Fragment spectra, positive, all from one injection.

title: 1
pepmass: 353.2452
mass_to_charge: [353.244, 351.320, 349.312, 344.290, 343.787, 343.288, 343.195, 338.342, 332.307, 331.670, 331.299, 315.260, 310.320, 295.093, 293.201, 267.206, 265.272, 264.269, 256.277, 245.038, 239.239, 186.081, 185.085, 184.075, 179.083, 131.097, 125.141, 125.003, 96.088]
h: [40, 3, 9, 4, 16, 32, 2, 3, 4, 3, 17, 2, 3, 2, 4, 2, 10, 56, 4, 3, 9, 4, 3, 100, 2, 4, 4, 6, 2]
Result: Unknown. Retention time: 580 s.

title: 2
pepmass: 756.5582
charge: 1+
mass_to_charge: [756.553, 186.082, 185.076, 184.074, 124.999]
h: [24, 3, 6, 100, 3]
label: ["precursor", null, null, "C5H15NO4P+", null]
Result: PC 34:3, C42H78NO8P, [M+H]+; phosphatidylcholine by its class-specific fragments. Retention time: 582 s.

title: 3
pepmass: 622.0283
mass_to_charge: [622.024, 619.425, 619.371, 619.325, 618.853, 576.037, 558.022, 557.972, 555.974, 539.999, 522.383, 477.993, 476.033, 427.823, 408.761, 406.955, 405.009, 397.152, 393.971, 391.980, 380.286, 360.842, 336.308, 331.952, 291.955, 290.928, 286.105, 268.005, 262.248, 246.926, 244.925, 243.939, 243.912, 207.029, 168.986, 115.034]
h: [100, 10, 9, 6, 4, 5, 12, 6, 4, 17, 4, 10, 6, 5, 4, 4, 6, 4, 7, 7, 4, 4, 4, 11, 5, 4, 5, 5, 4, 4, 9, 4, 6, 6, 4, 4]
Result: No confident match or formula. Retention time: 583 s.

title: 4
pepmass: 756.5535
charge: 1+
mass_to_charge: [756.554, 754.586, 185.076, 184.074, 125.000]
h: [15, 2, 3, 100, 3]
label: ["precursor", null, null, "C5H15NO4P+", null]
Result: phosphatidylcholine; PC 34:3; C42H78NO8P; [M+H]+. Retention time: 585 s.

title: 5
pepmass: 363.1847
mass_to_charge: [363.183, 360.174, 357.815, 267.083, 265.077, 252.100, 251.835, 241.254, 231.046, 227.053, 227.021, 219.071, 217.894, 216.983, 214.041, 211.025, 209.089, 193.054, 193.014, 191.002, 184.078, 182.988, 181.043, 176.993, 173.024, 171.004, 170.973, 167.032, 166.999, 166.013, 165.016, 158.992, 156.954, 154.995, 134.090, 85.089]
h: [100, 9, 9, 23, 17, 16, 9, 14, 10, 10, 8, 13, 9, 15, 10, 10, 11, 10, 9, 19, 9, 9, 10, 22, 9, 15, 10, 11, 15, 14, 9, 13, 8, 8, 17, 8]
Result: Unassigned. Retention time: 592 s.

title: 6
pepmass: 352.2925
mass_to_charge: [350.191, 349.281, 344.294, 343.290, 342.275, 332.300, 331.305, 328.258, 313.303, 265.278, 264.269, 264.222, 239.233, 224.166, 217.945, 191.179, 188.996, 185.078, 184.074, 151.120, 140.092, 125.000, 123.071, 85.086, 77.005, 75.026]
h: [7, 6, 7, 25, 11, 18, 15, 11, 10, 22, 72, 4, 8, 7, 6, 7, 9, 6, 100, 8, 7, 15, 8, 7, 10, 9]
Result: Not annotated. Retention time: 595 s.

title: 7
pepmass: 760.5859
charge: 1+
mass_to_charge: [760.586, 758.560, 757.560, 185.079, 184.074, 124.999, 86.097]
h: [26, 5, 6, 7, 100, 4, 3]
label: ["precursor", null, null, null, "C5H15NO4P+", null, null]
Result: phosphatidylcholine; PC 34:1; C42H82NO8P; [M+H]+. Retention time: 608 s.

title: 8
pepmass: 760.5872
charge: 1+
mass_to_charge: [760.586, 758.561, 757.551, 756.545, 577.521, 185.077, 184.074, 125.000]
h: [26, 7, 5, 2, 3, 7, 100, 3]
label: ["precursor", null, null, null, null, null, "C5H15NO4P+", null]
Result: Lipid: PC 34:1 (C42H82NO8P, [M+H]+). Retention time: 609 s.

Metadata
Sample origin: Mus musculus
Instrument: maXis
Preparation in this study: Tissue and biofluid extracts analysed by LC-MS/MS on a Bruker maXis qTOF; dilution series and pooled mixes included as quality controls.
Treatment: saline, Streptococcus
Material: fetal intestine
Project: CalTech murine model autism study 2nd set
